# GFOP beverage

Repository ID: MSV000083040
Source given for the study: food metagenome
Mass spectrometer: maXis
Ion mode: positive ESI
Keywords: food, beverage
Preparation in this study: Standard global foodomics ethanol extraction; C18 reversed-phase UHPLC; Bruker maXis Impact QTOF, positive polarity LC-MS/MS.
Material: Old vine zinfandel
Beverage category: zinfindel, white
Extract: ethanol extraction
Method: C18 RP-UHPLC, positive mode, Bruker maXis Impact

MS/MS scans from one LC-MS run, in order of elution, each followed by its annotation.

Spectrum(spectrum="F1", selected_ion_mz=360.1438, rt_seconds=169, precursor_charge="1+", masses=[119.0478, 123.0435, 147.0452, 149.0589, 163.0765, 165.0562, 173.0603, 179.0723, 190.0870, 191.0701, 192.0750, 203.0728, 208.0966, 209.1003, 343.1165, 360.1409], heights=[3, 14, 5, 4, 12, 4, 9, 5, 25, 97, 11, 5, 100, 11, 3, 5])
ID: Ion C19H22NO6+, likely [M+H]+ of C19H21NO6; structure open. Likely class: Flavonoids.
Fragment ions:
  360.1409 = C19H22NO6+ (precursor)
  208.0966 = C11H14NO3+ (C8H8O3 lost)
  191.0701 = C11H11O3+ (C8H11NO3 lost)
  190.0870 = C11H12NO2+ (C8H10O4 lost)
  173.0603 = C11H9O2+ (C8H13NO4 lost)
  163.0765 = C10H11O2+ (C9H11NO4 lost)
  147.0452 = C9H7O2+
  123.0435 = C7H7O2+
Possible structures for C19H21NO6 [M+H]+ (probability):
  Oc1ccc(C2Oc3cc(O)c(C4CCCN4)c(O)c3CC2O)cc1O (in silico) (12%)
  Oc1ccc(C2Oc3c(c(O)cc(O)c3C3CCCN3)CC2O)cc1O (in silico) (3%)
  not listed (85%)

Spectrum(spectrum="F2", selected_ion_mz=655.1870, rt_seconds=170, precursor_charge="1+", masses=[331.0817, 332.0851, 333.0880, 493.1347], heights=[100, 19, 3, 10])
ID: The ion is C29H35O17+.
Fragment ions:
  493.1347 = C23H25O12+ (C6H10O5 lost)
  331.0817 = C17H15O7+

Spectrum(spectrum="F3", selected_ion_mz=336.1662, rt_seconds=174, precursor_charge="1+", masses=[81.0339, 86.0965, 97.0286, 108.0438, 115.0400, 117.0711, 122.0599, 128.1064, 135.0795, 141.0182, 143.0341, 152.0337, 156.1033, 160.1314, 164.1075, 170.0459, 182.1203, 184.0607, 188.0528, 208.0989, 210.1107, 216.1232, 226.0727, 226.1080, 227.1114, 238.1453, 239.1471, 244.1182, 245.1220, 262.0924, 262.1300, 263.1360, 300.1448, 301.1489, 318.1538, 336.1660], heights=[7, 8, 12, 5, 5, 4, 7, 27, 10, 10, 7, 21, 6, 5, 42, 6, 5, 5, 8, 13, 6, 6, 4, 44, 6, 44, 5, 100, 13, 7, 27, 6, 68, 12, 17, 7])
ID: Ion C14H26NO8+, likely [M+H]+ of C14H25NO8; structure open.
Fragment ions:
  336.1660 = C14H26NO8+ (precursor)
  318.1538 = C14H24NO7+ (H2O lost)
  300.1448 = C14H22NO6+ (2 H2O lost)
  262.1300 = C11H20NO6+ (C3H6O2 lost)
  262.0924 = C10H16NO7+ (C4H10O lost)
  244.1182 = C11H18NO5+ (C3H8O3 lost)
  226.1080 = C11H16NO4+ (C3H10O4 lost)
  216.1232 = C10H18NO4+ (C4H8O4 lost)
  184.0607 = C8H10NO4+ (C6H16O4 lost)
  170.0459 = C7H8NO4+ (C7H18O4 lost)
  164.1075 = C10H14NO+ (C4H12O7 lost)
  152.0337 = C7H6NO3+ (C7H20O5 lost)
  143.0341 = C6H7O4+ (C8H19NO4 lost)
  141.0182 = C6H5O4+ (C8H21NO4 lost)
  128.1064 = C7H14NO+
  122.0599 = C7H8NO+
  115.0400 = C5H7O3+
  108.0438 = C6H6NO+
  97.0286 = C5H5O2+
  86.0965 = C5H12N+
  81.0339 = C5H5O+

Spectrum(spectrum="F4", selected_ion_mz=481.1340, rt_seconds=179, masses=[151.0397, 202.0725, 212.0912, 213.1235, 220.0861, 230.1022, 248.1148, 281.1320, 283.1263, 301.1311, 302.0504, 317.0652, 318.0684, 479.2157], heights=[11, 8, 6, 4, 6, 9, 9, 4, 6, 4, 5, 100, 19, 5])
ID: No confident match or formula.

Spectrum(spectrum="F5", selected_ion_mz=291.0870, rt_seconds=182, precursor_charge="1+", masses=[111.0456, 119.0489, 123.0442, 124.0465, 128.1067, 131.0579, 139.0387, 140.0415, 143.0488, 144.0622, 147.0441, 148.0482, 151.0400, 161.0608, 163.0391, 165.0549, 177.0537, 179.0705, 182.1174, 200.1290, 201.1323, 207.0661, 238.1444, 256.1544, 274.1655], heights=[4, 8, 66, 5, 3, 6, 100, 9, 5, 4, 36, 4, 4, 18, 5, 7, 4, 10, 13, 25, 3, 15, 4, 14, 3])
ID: [M+H]+ of C15H14O6. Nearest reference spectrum epicatechin, c12c(O)cc(O)cc1OC(c1ccc(O)c(O)c1)C(O)C2; the fit is partial, so an isomer is as likely. The spectrum does not separate it from 3`,4,4`,5,7-Pentahydroxyflavan (Oc1cc(O)c2c(c1)OC(c1ccc(O)c(O)c1)CC2O). (Flavonoids).
Fragment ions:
  207.0661 = C11H11O4+ (C4H4O2 lost)
  179.0705 = C10H11O3+ (C5H4O3 lost)
  165.0549 = C9H9O3+ (C6H6O3 lost)
  163.0391 = C9H7O3+ (C6H8O3 lost)
  161.0608 = C10H9O2+ (C5H6O4 lost)
  151.0400 = C8H7O3+ (C7H8O3 lost)
  147.0441 = C9H7O2+ (C6H8O4 lost)
  143.0488 = C10H7O+ (C5H8O5 lost)
  139.0387 = C7H7O3+ (C8H8O3 lost)
  123.0442 = C7H7O2+ (C8H8O4 lost)
  119.0489 = C8H7O+ (C7H8O5 lost)

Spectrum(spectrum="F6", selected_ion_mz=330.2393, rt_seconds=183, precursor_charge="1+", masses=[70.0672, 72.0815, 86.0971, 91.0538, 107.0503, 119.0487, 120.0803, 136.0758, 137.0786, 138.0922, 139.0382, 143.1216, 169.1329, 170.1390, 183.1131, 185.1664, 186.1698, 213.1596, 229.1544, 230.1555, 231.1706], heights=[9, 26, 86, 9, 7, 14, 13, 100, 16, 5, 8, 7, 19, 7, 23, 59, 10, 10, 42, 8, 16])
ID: Ion C16H32N3O4+, likely [M+H]+ of C16H31N3O4; structure open.
Fragment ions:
  231.1706 = C11H23N2O3+ (C5H9NO lost)
  229.1544 = C11H21N2O3+ (C5H11NO lost)
  213.1596 = C11H21N2O2+ (C5H11NO2 lost)
  183.1131 = C9H15N2O2+ (C7H17NO2 lost)
  169.1329 = C9H17N2O+ (C7H15NO3 lost)
  138.0922 = C8H12NO+ (C8H20N2O3 lost)
  136.0758 = C8H10NO+ (C8H22N2O3 lost)
  120.0803 = C8H10N+
  119.0487 = C8H7O+
  107.0503 = C7H7O+
  91.0538 = C7H7+
  86.0971 = C5H12N+
  72.0815 = C4H10N+

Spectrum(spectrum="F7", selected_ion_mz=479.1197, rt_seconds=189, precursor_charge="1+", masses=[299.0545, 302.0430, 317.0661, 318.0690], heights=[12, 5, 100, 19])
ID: The ion is C22H23O12+.
Fragment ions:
  317.0661 = C16H13O7+ (C6H10O5 lost)
  299.0545 = C16H11O6+ (C6H12O6 lost)

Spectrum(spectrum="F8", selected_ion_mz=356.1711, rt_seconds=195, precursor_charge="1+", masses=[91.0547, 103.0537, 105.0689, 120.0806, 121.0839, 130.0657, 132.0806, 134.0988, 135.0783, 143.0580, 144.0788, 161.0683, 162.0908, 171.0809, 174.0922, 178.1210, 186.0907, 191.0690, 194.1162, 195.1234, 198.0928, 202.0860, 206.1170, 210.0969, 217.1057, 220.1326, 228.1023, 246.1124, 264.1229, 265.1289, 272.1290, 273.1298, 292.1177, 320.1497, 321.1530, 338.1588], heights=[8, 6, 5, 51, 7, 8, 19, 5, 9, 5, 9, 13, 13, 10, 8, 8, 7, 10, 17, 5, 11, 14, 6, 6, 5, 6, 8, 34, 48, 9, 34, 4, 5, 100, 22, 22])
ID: Ion C17H26NO7+, likely [M+H]+ of C17H25NO7; structure open. Likely class: Carboxylic acids and derivatives.
Fragment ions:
  338.1588 = C17H24NO6+ (H2O lost)
  320.1497 = C17H22NO5+ (2 H2O lost)
  292.1177 = C15H18NO5+ (C2H8O2 lost)
  272.1290 = C16H18NO3+ (CH8O4 lost)
  264.1229 = C14H18NO4+ (C3H8O3 lost)
  246.1124 = C14H16NO3+ (C3H10O4 lost)
  228.1023 = C14H14NO2+ (C3H12O5 lost)
  220.1326 = C13H18NO2+ (C4H8O5 lost)
  210.0969 = C7H16NO6+ (C10H10O lost)
  206.1170 = C12H16NO2+ (C5H10O5 lost)
  195.1234 = C8H19O5+ (C9H7NO2 lost)
  186.0907 = C12H12NO+ (C5H14O6 lost)
  174.0922 = C11H12NO+ (C6H14O6 lost)
  171.0809 = C12H11O+ (C5H15NO6 lost)
  162.0908 = C10H12NO+ (C7H14O6 lost)
  132.0806 = C9H10N+
  130.0657 = C9H8N+
  120.0806 = C8H10N+
  103.0537 = C8H7+
  91.0547 = C7H7+

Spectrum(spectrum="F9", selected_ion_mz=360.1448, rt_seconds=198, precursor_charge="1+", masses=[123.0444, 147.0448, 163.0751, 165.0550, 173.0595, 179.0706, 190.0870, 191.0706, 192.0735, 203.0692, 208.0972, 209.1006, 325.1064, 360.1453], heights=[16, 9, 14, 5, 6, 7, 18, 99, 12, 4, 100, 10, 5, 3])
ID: Ion C19H22NO6+, likely [M+H]+ of C19H21NO6; structure open. Likely class: Flavonoids.
Fragment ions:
  360.1453 = C19H22NO6+ (precursor)
  325.1064 = C19H17O5+ (H2O + NH3 lost)
  208.0972 = C11H14NO3+ (C8H8O3 lost)
  191.0706 = C11H11O3+ (C8H11NO3 lost)
  190.0870 = C11H12NO2+ (C8H10O4 lost)
  179.0706 = C10H11O3+ (C9H11NO3 lost)
  173.0595 = C11H9O2+ (C8H13NO4 lost)
  165.0550 = C9H9O3+ (C10H13NO3 lost)
  163.0751 = C10H11O2+ (C9H11NO4 lost)
  147.0448 = C9H7O2+
  123.0444 = C7H7O2+
Possible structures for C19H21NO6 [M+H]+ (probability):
  Oc1ccc(C2Oc3cc(O)c(C4CCCN4)c(O)c3CC2O)cc1O (in silico) (12%)
  Oc1ccc(C2Oc3c(c(O)cc(O)c3C3CCCN3)CC2O)cc1O (in silico) (3%)
  not listed (85%)

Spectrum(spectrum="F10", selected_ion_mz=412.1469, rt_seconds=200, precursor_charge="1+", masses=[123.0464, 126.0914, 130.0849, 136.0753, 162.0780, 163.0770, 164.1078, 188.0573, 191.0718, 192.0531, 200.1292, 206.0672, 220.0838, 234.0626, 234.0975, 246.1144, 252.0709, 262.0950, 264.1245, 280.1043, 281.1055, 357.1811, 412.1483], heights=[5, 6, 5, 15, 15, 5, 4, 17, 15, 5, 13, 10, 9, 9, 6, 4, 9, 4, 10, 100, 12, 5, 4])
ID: Ion C16H22N5O8+, likely [M+H]+ of C16H21N5O8; structure open. Likely class: Purine nucleosides.
Fragment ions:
  412.1483 = C16H22N5O8+ (precursor)
  280.1043 = C11H14N5O4+ (C5H8O4 lost)
  264.1245 = C15H14N5+ (CH8O8 lost)
  252.0709 = C8H14NO8+ (C8H8N4 lost)
  234.0975 = C9H16NO6+ (C7H6N4O2 lost)
  234.0626 = C9H8N5O3+ (C7H14O5 lost)
  220.0838 = C9H10N5O2+ (C7H12O6 lost)
  200.1292 = C10H18NO3+
  188.0573 = C8H6N5O+
  162.0780 = C7H8N5+
  136.0753 = C8H10NO+
  126.0914 = C7H12NO+
Possible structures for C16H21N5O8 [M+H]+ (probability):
  CCOC(=O)CC(Nc1ncnc2c1ncn2C1OC(CO)C(O)C1O)C(=O)O (in silico) (17%)
  CCOC(=O)C(CC(=O)O)Nc1ncnc2c1ncn2C1OC(CO)C(O)C1O (in silico) (5%)
  not listed (78%)

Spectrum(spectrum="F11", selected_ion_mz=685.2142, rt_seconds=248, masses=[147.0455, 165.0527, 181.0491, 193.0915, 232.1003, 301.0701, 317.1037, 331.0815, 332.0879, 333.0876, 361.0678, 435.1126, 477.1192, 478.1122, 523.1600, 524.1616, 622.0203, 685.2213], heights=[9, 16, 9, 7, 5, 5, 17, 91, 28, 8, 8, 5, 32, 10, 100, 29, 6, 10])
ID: No annotation.

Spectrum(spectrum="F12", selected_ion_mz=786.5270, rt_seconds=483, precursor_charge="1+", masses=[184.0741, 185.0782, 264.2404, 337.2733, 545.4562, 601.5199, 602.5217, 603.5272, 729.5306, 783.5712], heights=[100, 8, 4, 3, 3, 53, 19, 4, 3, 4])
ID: Level 3: PS 36:3 | C42H76NO10P | [M+H]+.
Fragment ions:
  601.5199 = C39H69O4+ (C3H8NO6P lost)

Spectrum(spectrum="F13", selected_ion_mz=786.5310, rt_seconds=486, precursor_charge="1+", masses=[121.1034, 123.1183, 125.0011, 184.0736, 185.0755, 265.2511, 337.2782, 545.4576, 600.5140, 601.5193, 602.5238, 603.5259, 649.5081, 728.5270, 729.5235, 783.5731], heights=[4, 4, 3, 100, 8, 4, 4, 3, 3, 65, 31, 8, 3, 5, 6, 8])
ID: Lipid: PS 36:3 (C42H76NO10P, [M+H]+).
Fragment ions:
  601.5193 = C39H69O4+ (C3H8NO6P lost)

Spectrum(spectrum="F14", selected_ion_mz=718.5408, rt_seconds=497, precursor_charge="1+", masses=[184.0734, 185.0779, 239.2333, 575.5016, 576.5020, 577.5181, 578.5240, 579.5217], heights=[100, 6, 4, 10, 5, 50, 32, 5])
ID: The ion is C39H77NO8P+. Likely class: Glycerophospholipids.
Fragment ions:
  577.5181 = C37H69O4+ (C2H8NO4P lost)
  575.5016 = C37H67O4+ (C2H10NO4P lost)
  184.0734 = C5H15NO4P+

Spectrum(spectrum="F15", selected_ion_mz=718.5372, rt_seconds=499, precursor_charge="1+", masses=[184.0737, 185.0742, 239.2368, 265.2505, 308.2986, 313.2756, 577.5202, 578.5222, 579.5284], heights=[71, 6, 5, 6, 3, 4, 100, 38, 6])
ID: The ion is C39H77NO8P+. Likely class: Glycerophospholipids.
Fragment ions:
  577.5202 = C37H69O4+ (C2H8NO4P lost)
  239.2368 = C16H31O+
  184.0737 = C5H15NO4P+

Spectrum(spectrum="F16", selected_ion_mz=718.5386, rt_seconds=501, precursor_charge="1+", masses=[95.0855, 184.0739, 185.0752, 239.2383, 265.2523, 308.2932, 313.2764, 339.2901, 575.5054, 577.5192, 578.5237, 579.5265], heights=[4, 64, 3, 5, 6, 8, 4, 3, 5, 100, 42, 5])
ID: The ion is C39H77NO8P+. Likely class: Glycerophospholipids.
Fragment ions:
  577.5192 = C37H69O4+ (C2H8NO4P lost)
  575.5054 = C37H67O4+ (C2H10NO4P lost)
  265.2523 = C18H33O+
  239.2383 = C16H31O+
  184.0739 = C5H15NO4P+

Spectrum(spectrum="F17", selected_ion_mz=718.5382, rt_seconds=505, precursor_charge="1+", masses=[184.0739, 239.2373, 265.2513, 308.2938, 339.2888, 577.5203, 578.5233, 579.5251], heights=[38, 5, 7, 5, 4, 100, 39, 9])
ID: The ion is C39H77NO8P+. Likely class: Glycerophospholipids.
Fragment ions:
  577.5203 = C37H69O4+ (C2H8NO4P lost)
  239.2373 = C16H31O+
  184.0739 = C5H15NO4P+

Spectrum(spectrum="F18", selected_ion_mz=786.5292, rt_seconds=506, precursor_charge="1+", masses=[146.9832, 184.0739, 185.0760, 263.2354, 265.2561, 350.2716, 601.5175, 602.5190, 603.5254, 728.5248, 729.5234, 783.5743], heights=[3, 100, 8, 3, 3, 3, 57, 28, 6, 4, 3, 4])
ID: [M+H]+ of PS 36:3, C42H76NO10P.
Fragment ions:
  728.5248 = C40H75NO8P+ (C2H2O2 lost)
  601.5175 = C39H69O4+ (C3H8NO6P lost)
  184.0739 = C5H15NO4P+
